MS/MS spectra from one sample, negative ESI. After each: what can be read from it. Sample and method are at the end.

{"Title": "F1", "Pepmass": 680.5844, "Charge": "1-", "CollisionEnergy": 30, "ions": [[634.5779,100,"C40H76NO4-"],[382.3686,35,"C24H48NO2-"],[383.3521,24,"C24H47O3-"],[604.5670,23,"C39H74NO3-"],[408.3859,17,"C26H50NO2-"],[233.1913,17,"C16H25O-"],[337.3475,11,"C23H45O-"],[426.3945,11,"C26H52NO3-"],[424.3794,9,"C26H50NO3-"],[265.2173,6,"C17H29O2-"]]}
ID: Ion formula C41H78NO6-; adduct and structure open. Class: Fatty Acyls. (p = 1.00). Retention time: 781 s.

{"Title": "F2", "Pepmass": 656.5846, "Charge": "1-", "CollisionEnergy": 30, "ions": [[610.5778,100,"C38H76NO4-"],[272.2599,6,"C16H34NO2-"],[592.5666,5,"C38H74NO3-"]]}
ID: Ion formula C39H78NO6-; adduct and structure open. Class: Sphingolipids. (p = 1.00). Retention time: 775 s.

{"Title": "F3", "Pepmass": 682.5997, "Charge": "1-", "CollisionEnergy": 30, "ions": [[636.5934,100,"C40H78NO4-"],[408.3846,9,"C26H50NO2-"],[383.3524,8,"C24H47O3-"],[588.5721,6,"C39H74NO2-"],[337.3475,6,"C23H45O-"],[618.5823,5,"C40H76NO3-"],[240.2334,5,"C15H30NO-"],[424.3802,5,"C26H50NO3-"]]}
ID: Ion formula C41H80NO6-; adduct and structure open. (p = 1.00). Retention time: 786 s.

{"Title": "F4", "Pepmass": 830.5924, "Charge": "1-", "CollisionEnergy": 30, "ions": [[279.2328,100,"C18H31O2-"],[283.2642,35,"C18H35O2-"],[281.2486,20,"C18H33O2-"],[770.5644,7],[508.3402,5,"C25H51NO7P-"]]}
ID: PC 36:2, C44H84NO8P, [M+HCOO]-; phosphatidylcholine by its class-specific fragments. Only the total of carbons and double bonds is known. Retention time: 785 s.

{"Title": "F5", "Pepmass": 756.5916, "Charge": "1-", "CollisionEnergy": 30, "ions": [[279.2328,100,"C18H31O2-"],[281.2486,71,"C18H33O2-"],[494.3617,10,"C25H53NO6P-"],[492.3466,7,"C25H51NO6P-"],[756.5891,6,"C43H83NO7P- precursor"],[280.2361,5]]}
ID: C43H83NO7P-; most likely C43H84NO7P as [M-H]-. No structure assigned. Class: Glycerophospholipids. (p = 0.99). Retention time: 791 s.

{"Title": "F6", "Pepmass": 803.6290, "Charge": "1-", "CollisionEnergy": 30, "ions": [[743.6069,100,"C42H84N2O6P-"],[168.0429,18,"C4H11NO4P-"]]}
ID: Lipid SM 38:1;O2 (C43H87N2O6P, [M+HCOO]-); chains and positions are not fixed. (p = 0.99). Retention time: 785 s.

{"Title": "F7", "Pepmass": 789.6138, "Charge": "1-", "CollisionEnergy": 30, "ions": [[729.5913,100,"C41H82N2O6P-"],[168.0429,15,"C4H11NO4P-"],[78.9588,4,"O3P-"]]}
ID: Lipid: SM 37:1;O2 (C42H85N2O6P, [M+HCOO]-). Sum composition; the individual chains are not resolved. Retention time: 773 s.

{"Title": "F8", "Pepmass": 884.6396, "Charge": "1-", "CollisionEnergy": 30, "ions": [[279.2328,100,"C18H31O2-"],[337.3112,35,"C22H41O2-"],[112.9851,9],[281.2485,8,"C18H33O2-"],[824.6221,6],[562.3883,5,"C29H57NO7P-"],[409.9824,5],[845.0473,4]]}
ID: PC 18:2_22:1, C48H90NO8P, [M+HCOO]-; phosphatidylcholine by its class-specific fragments. Retention time: 781 s.

{"Title": "F9", "Pepmass": 664.5892, "Charge": "1-", "CollisionEnergy": 30, "ions": [[588.5704,100,"C39H74NO2-"],[366.3745,68,"C24H48NO-"],[392.3895,47,"C26H50NO-"],[233.1908,35,"C16H25O-"],[618.5834,31,"C40H76NO3-"],[94.9429,19],[373.2817,19],[586.5577,19,"C39H72NO2-"],[164.1626,18],[603.6045,18]]}
ID: Ion formula C41H78NO5-; adduct and structure open. (p = 0.99). Retention time: 784 s.

{"Title": "F10", "Pepmass": 712.6109, "Charge": "1-", "CollisionEnergy": 30, "ions": [[666.6036,100,"C41H80NO5-"],[369.3378,26,"C23H45O3-"],[412.3787,13,"C25H50NO3-"],[424.3795,11,"C26H50NO3-"],[323.3316,7,"C22H43O-"],[394.3701,5,"C25H48NO2-"],[265.2156,4,"C17H29O2-"]]}
ID: Ion formula C42H82NO7-; adduct and structure open. Class: Sphingolipids. (p = 1.00). Retention time: 773 s.

{"Title": "F11", "Pepmass": 682.5999, "Charge": "1-", "CollisionEnergy": 30, "ions": [[636.5934,100,"C40H78NO4-"],[408.3849,7,"C26H50NO2-"],[588.5717,7,"C39H74NO2-"],[337.3476,4,"C23H45O-"],[240.2332,4,"C15H30NO-"]]}
ID: Ion formula C41H80NO6-; adduct and structure open. (p = 1.00). Retention time: 780 s.

{"Title": "F12", "Pepmass": 726.6260, "Charge": "1-", "CollisionEnergy": 30, "ions": [[680.6195,100,"C42H82NO5-"],[383.3527,29,"C24H47O3-"],[426.3950,17,"C26H52NO3-"],[438.3948,14,"C27H52NO3-"],[279.2326,8,"C18H31O2-"],[337.3477,6,"C23H45O-"],[265.2168,6,"C17H29O2-"],[382.3695,5,"C24H48NO2-"]]}
ID: Ion formula C43H84NO7-; adduct and structure open. Class: Sphingolipids. (p = 1.00). Retention time: 784 s.

{"Title": "F13", "Pepmass": 871.6168, "Charge": "1-", "CollisionEnergy": 30, "ions": [[112.9854,100,"C2H2NaO4-"],[743.6077,24]]}
ID: Ion formula C45H89N2NaO10P-; adduct and structure open. This ion alone may not settle the call. (p = 0.96). Retention time: 777 s.

{"Title": "F14", "Pepmass": 844.6083, "Charge": "1-", "CollisionEnergy": 30, "ions": [[279.2328,100,"C18H31O2-"],[297.2797,26,"C19H37O2-"],[112.9853,10],[281.2488,7,"C18H33O2-"],[784.5948,6],[522.3535,5,"C26H53NO7P-"],[418.8306,5],[100.1250,4]]}
ID: Ion formula C46H87NO10P-; adduct and structure open. Class: Glycerophospholipids. (p = 1.00). Retention time: 774 s.

{"Title": "F15", "Pepmass": 801.6142, "Charge": "1-", "CollisionEnergy": 30, "ions": [[741.5915,100,"C42H82N2O6P-"],[168.0428,26,"C4H11NO4P-"],[301.1656,12],[78.9586,6,"O3P-"],[678.4761,5],[203.1052,4]]}
ID: sphingomyelin; SM 38:2;O2; C43H85N2O6P; [M+HCOO]-. Retention time: 781 s.

{"Title": "F16", "Pepmass": 801.6145, "Charge": "1-", "CollisionEnergy": 30, "ions": [[741.5916,100,"C42H82N2O6P-"],[168.0428,19,"C4H11NO4P-"],[301.1662,14],[78.9586,6,"O3P-"],[741.5148,4]]}
ID: SM 38:2;O2, C43H85N2O6P, [M+HCOO]-; sphingomyelin by its class-specific fragments. Only the total of carbons and double bonds is known. Retention time: 773 s.

{"Title": "F17", "Pepmass": 926.6107, "Charge": "1-", "CollisionEnergy": 30, "ions": [[112.9854,100,"C2H2NaO4-"],[279.2322,12,"C18H31O2-"],[372.4374,6],[924.9014,6],[79.9683,6],[439.4702,6],[145.8289,6],[285.7087,5],[724.7414,5],[307.7430,5]]}
ID: Ion formula C48H90NNaO12P-; adduct and structure open. This ion alone may not settle the call. (p = 0.98). Retention time: 789 s.

{"Title": "F18", "Pepmass": 775.5977, "Charge": "1-", "CollisionEnergy": 30, "ions": [[715.5756,100,"C40H80N2O6P-"],[168.0429,20,"C4H11NO4P-"]]}
ID: SM 36:1;O2, C41H83N2O6P, [M+HCOO]-; sphingomyelin by its class-specific fragments. Sum composition; the individual chains are not resolved. Retention time: 783 s.

{"Title": "F19", "Pepmass": 798.6032, "Charge": "1-", "CollisionEnergy": 30, "ions": [[279.2328,100,"C18H31O2-"],[281.2484,37,"C18H33O2-"],[339.3269,35,"C22H43O2-"],[716.1195,4]]}
ID: phosphatidylethanolamine; PE 18:2_22:0; C45H86NO8P; [M-H]-. Double-bond positions are not determined. Retention time: 773 s.

{"Title": "F20", "Pepmass": 668.5845, "Charge": "1-", "CollisionEnergy": 30, "ions": [[622.5774,100,"C39H76NO4-"],[574.5594,6,"C38H72NO2-"],[383.3530,5,"C24H47O3-"],[394.3695,4,"C25H48NO2-"]]}
ID: Ion formula C40H78NO6-; adduct and structure open. Class: Fatty Acyls. (p = 1.00). Retention time: 779 s.

{"Title": "F21", "Pepmass": 640.5893, "Charge": "1-", "CollisionEnergy": 30, "ions": [[594.5826,100,"C38H76NO3-"],[392.3900,11,"C26H50NO-"],[364.3585,10,"C24H46NO-"],[562.5554,9,"C37H72NO2-"],[546.5610,7,"C37H72NO-"]]}
ID: Ion formula C39H78NO5-; adduct and structure open. Class: Sphingolipids. (p = 1.00). Retention time: 781 s.

{"Title": "F22", "Pepmass": 926.6118, "Charge": "1-", "CollisionEnergy": 30, "ions": [[112.9854,100,"C2H2NaO4-"],[739.6426,6],[550.1070,6],[567.0583,5],[351.3693,5],[222.7713,5],[124.9795,5],[208.9841,5,"C3H7NaO7P-"],[430.2271,5]]}
ID: Ion formula C48H90NNaO12P-; adduct and structure open. This ion alone may not settle the call. (p = 0.96). Retention time: 775 s.

{"Title": "F23", "Pepmass": 754.5762, "Charge": "1-", "CollisionEnergy": 30, "ions": [[279.2328,100,"C18H31O2-"],[708.6519,11],[492.3454,8,"C25H51NO6P-"]]}
ID: Lipid PE O-38:3 (C43H82NO7P, [M-H]-); chains and positions are not fixed. (p = 0.92). Retention time: 791 s.

{"Title": "F24", "Pepmass": 858.6230, "Charge": "1-", "CollisionEnergy": 30, "ions": [[279.2327,100,"C18H31O2-"],[311.2953,36,"C20H39O2-"],[798.6012,9,"C45H85NO8P-"],[281.2482,9,"C18H33O2-"],[536.3715,4,"C27H55NO7P-"]]}
ID: Level 3: PC 18:2_20:0 | C46H88NO8P | [M+HCOO]-. Chain lengths come from the fragments; sn-positions and double-bond positions are open. Retention time: 790 s.

{"Title": "F25", "Pepmass": 640.5893, "Charge": "1-", "CollisionEnergy": 30, "ions": [[594.5825,100,"C38H76NO3-"],[364.3579,14,"C24H46NO-"],[392.3900,12,"C26H50NO-"],[562.5571,9,"C37H72NO2-"],[475.4721,6],[352.8718,6],[355.7540,5],[243.7711,5],[283.7845,5]]}
ID: Ion formula C39H78NO5-; adduct and structure open. Class: Sphingolipids. (p = 1.00). Retention time: 789 s.

{"Title": "F26", "Pepmass": 754.5764, "Charge": "1-", "CollisionEnergy": 30, "ions": [[279.2328,100,"C18H31O2-"],[708.6508,12],[492.3457,9,"C25H51NO6P-"]]}
ID: Lipid PE O-38:3 (C43H82NO7P, [M-H]-); chains and positions are not fixed. (p = 0.92). Retention time: 784 s.

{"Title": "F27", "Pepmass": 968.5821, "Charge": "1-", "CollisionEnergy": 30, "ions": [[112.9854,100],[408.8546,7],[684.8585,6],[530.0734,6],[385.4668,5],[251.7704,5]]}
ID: Not annotated. Retention time: 788 s.

{"Title": "F28", "Pepmass": 756.5921, "Charge": "1-", "CollisionEnergy": 30, "ions": [[281.2485,100,"C18H33O2-"],[279.2328,88,"C18H31O2-"],[492.3456,9,"C25H51NO6P-"],[494.3613,7,"C25H53NO6P-"],[756.5906,6,"C43H83NO7P- precursor"],[280.2361,5]]}
ID: Ion formula C43H83NO7P-; adduct and structure open. Class: Glycerophospholipids. (p = 1.00). Retention time: 776 s.

{"Title": "F29", "Pepmass": 803.6294, "Charge": "1-", "CollisionEnergy": 30, "ions": [[743.6071,100,"C42H84N2O6P-"],[168.0429,17,"C4H11NO4P-"]]}
ID: Lipid SM 38:1;O2 (C43H87N2O6P, [M+HCOO]-); chains and positions are not fixed. (p = 0.99). Retention time: 778 s.

{"Title": "F30", "Pepmass": 775.5980, "Charge": "1-", "CollisionEnergy": 30, "ions": [[715.5756,100,"C40H80N2O6P-"],[168.0429,16,"C4H11NO4P-"]]}
ID: [M+HCOO]- of SM 36:1;O2, C41H83N2O6P (rule-based lipid annotation). Sum composition; the individual chains are not resolved. Retention time: 775 s.

{"Title": "F31", "Pepmass": 816.6133, "Charge": "1-", "CollisionEnergy": 30, "ions": [[279.2328,100,"C18H31O2-"],[756.6083,29],[281.2480,13,"C18H33O2-"],[494.3613,11,"C25H53NO6P-"],[476.3501,4,"C25H51NO5P-"],[168.0426,4,"C4H11NO4P-"]]}
ID: Ion formula C45H87NO9P-; adduct and structure open. Class: Glycerophospholipids. (p = 1.00). Retention time: 780 s.

{"Title": "F32", "Pepmass": 898.5797, "Charge": "1-", "CollisionEnergy": 30, "ions": [[112.9855,100,"C2H2NaO4-"],[256.2608,14],[359.3010,14],[747.7826,14],[227.1730,13],[894.3685,13],[111.0998,13],[148.0255,12,"C4H6NO5-"],[314.7672,12]]}
ID: Ion formula C46H86NNaO12P-; adduct and structure open. This ion alone may not settle the call. (p = 0.90). Retention time: 794 s.

{"Title": "F33", "Pepmass": 682.5998, "Charge": "1-", "CollisionEnergy": 30, "ions": [[636.5936,100,"C40H78NO4-"],[588.5716,10,"C39H74NO2-"],[337.3472,8,"C23H45O-"],[408.3843,7,"C26H50NO2-"],[383.3525,7,"C24H47O3-"],[424.3806,5,"C26H50NO3-"],[240.2331,5,"C15H30NO-"],[618.5843,5,"C40H76NO3-"]]}
ID: Ion formula C41H80NO6-; adduct and structure open. (p = 1.00). Retention time: 793 s.

{"Title": "F34", "Pepmass": 670.6000, "Charge": "1-", "CollisionEnergy": 30, "ions": [[624.5932,100,"C39H78NO4-"]]}
ID: Ion formula C40H80NO6-; adduct and structure open. Class: Sphingolipids. (p = 1.00). Retention time: 782 s.

{"Title": "F35", "Pepmass": 754.5770, "Charge": "1-", "CollisionEnergy": 30, "ions": [[279.2328,100,"C18H31O2-"],[492.3457,8,"C25H51NO6P-"]]}
ID: Lipid PE O-38:3 (C43H82NO7P, [M-H]-); chains and positions are not fixed. (p = 0.92). Retention time: 776 s.

{"Title": "F36", "Pepmass": 830.5923, "Charge": "1-", "CollisionEnergy": 30, "ions": [[279.2328,100,"C18H31O2-"],[283.2641,32,"C18H35O2-"],[281.2486,22,"C18H33O2-"],[770.6369,7],[508.3412,6,"C25H51NO7P-"],[168.0425,4,"C4H11NO4P-"],[770.5681,4,"C43H81NO8P-"]]}
ID: Fragments are those of a phosphatidylcholine. Mass fits PC 36:2, C44H84NO8P, as [M+HCOO]-. Sum composition; the individual chains are not resolved. Retention time: 793 s.

{"Title": "F37", "Pepmass": 830.5930, "Charge": "1-", "CollisionEnergy": 30, "ions": [[279.2328,100,"C18H31O2-"],[283.2641,33,"C18H35O2-"],[281.2486,19,"C18H33O2-"],[770.5693,8,"C43H81NO8P-"],[508.3398,5,"C25H51NO7P-"]]}
ID: [M+HCOO]- of PC 36:2, C44H84NO8P (rule-based lipid annotation). Only the total of carbons and double bonds is known. Retention time: 778 s.

{"Title": "F38", "Pepmass": 803.6288, "Charge": "1-", "CollisionEnergy": 30, "ions": [[743.6069,100,"C42H84N2O6P-"],[168.0428,17,"C4H11NO4P-"],[78.9588,4,"O3P-"]]}
ID: Lipid: SM 38:1;O2 (C43H87N2O6P, [M+HCOO]-). Sum composition; the individual chains are not resolved. Retention time: 792 s.

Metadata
Source: Helicoverpa armigera
MS platform: Thermo Fusion Tribrid Orbitrap
Preparation in this study: Lipids extracted from whole larvae with MTBE/methanol/water (Matyash); reversed-phase UPLC, Orbitrap Fusion Tribrid, ESI positive and negative modes, MS1 120,000 resolution, data-dependent MS/MS.
Treatment: artificial diet (control)
Material: whole larvae
Time: early response (0.5-6 h)
Medium: artificial diet
Method: negative mode
Study: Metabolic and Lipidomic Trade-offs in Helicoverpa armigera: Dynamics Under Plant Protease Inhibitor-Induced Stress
